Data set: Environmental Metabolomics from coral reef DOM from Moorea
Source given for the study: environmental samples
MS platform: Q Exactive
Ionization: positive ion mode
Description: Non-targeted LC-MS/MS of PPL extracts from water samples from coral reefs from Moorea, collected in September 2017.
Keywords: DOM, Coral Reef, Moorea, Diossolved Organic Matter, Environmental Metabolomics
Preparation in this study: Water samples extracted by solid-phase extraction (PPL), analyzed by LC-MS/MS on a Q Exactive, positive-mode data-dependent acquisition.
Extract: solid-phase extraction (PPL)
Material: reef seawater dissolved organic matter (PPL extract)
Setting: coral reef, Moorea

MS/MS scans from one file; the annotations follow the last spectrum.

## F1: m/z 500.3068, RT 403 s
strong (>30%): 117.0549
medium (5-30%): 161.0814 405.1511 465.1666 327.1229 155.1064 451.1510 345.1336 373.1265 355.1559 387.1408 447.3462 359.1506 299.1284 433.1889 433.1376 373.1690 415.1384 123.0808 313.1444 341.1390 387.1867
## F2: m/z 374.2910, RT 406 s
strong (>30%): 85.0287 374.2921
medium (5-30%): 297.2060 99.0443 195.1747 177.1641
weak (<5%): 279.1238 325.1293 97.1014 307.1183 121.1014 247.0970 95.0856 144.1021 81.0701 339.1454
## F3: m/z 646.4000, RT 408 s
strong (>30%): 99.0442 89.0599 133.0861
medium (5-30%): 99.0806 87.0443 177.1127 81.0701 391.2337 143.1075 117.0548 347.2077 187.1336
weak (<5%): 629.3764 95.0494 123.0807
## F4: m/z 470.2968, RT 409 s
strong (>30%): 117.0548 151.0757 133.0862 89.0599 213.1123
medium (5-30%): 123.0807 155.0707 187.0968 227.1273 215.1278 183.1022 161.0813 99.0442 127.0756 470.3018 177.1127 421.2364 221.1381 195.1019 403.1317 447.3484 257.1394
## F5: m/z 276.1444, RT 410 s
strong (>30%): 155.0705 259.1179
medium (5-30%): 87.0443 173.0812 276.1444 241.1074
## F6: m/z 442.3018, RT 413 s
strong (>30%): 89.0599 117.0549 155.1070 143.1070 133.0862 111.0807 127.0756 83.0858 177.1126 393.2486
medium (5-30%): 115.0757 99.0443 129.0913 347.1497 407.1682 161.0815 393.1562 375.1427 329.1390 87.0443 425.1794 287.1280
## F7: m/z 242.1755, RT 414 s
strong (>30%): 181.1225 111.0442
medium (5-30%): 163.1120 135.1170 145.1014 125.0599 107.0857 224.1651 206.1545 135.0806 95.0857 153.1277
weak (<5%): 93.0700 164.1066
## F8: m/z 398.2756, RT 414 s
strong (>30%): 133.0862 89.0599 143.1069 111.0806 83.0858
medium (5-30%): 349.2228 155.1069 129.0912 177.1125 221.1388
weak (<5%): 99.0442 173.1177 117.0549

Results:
F1 (500.3068): Likely formula C22H42O11 ([M+NH4]+, ion C22H46NO11+).
Fragment ions: 117.0549 = C5H9O3+ | 123.0808 = C8H11O+ | 155.1064 = C9H15O2+ | 161.0814 = C7H13O4+ | 387.1867 = C15H31O11+
F2 (374.2910): Lipid: CAR 13:0;O (C20H39NO5, [M+H]+). The places of the oxygens and of any double bond are not determined.
Fragment ions: 85.0287 = C4H5O2+ | 97.1014 = C7H13+ | 99.0443 = C5H7O2+ | 121.1014 = C9H13+ | 177.1641 = C13H21+ | 195.1747 = C13H23O+ | 297.2060 = C17H29O4+ | 374.2921 = precursor
F3 (646.4000): Likely formula C29H56O14 ([M+NH4]+, ion C29H60NO14+). Likely class: Carboxylic acids and derivatives.
Candidates for C29H56O14 [M+NH4]+, with the chance of each: C#CCOCCOCCOCCOCCOCCOCCOCCOCCOCCOCCOCCOCCOCCO (0.21) | none of these (0.79)
Fragment ions: 81.0701 = C6H9+ | 87.0443 = C4H7O2+ | 89.0599 = C4H9O2+ | 95.0494 = C6H7O+ | 99.0442 = C5H7O2+ | 99.0806 = C6H11O+ | 117.0548 = C5H9O3+ | 133.0861 = C6H13O3+ | 143.1075 = C8H15O2+ | 177.1127 = C8H17O4+ | 187.1336 = C10H19O3+ | 347.2077 = C17H31O7+ | 629.3764 = C29H57O14+
F4 (470.2968): Likely formula C21H40O10 ([M+NH4]+, ion C21H44NO10+).
Fragment ions: 89.0599 = C4H9O2+ | 99.0442 = C5H7O2+ | 117.0548 = C5H9O3+ | 123.0807 = C8H11O+ | 127.0756 = C7H11O2+ | 133.0862 = C6H13O3+ | 151.0757 = C9H11O2+ | 155.0707 = C8H11O3+ | 161.0813 = C7H13O4+ | 177.1127 = C8H17O4+ | 183.1022 = C10H15O3+ | 187.0968 = C9H15O4+ | 195.1019 = C11H15O3+ | 213.1123 = C11H17O4+ | 215.1278 = C11H19O4+ | 221.1381 = C10H21O5+ | 227.1273 = C12H19O4+ | 257.1394 = C13H21O5+ | 470.3018 = precursor
F5 (276.1444): Ion formula C12H22NO6+; adduct and structure open.
Fragment ions: 87.0443 = C4H7O2+ | 155.0705 = C8H11O3+ | 173.0812 = C8H13O4+ | 241.1074 = C12H17O5+ | 259.1179 = C12H19O6+ | 276.1444 = precursor
F6 (442.3018): Likely formula C20H40O9 ([M+NH4]+, ion C20H44NO9+).
Fragment ions: 83.0858 = C6H11+ | 87.0443 = C4H7O2+ | 89.0599 = C4H9O2+ | 99.0443 = C5H7O2+ | 111.0807 = C7H11O+ | 115.0757 = C6H11O2+ | 117.0549 = C5H9O3+ | 127.0756 = C7H11O2+ | 129.0913 = C7H13O2+ | 133.0862 = C6H13O3+ | 143.1070 = C8H15O2+ | 155.1070 = C9H15O2+ | 161.0815 = C7H13O4+ | 177.1126 = C8H17O4+ | 393.2486 = C19H37O8+
F7 (242.1755): Ion formula C13H24NO3+; adduct and structure open.
Fragment ions: 93.0700 = C7H9+ | 95.0857 = C7H11+ | 107.0857 = C8H11+ | 111.0442 = C6H7O2+ | 125.0599 = C7H9O2+ | 135.1170 = C10H15+ | 145.1014 = C11H13+ | 153.1277 = C10H17O+ | 163.1120 = C11H15O+ | 164.1066 = C10H14NO+ | 181.1225 = C11H17O2+ | 206.1545 = C13H20NO+ | 224.1651 = C13H22NO2+
F8 (398.2756): Likely formula C18H36O8 ([M+NH4]+, ion C18H40NO8+).
Fragment ions: 83.0858 = C6H11+ | 89.0599 = C4H9O2+ | 99.0442 = C5H7O2+ | 111.0806 = C7H11O+ | 129.0912 = C7H13O2+ | 133.0862 = C6H13O3+ | 143.1069 = C8H15O2+ | 155.1069 = C9H15O2+ | 173.1177 = C9H17O3+ | 177.1125 = C8H17O4+ | 221.1388 = C10H21O5+ | 349.2228 = C17H33O7+
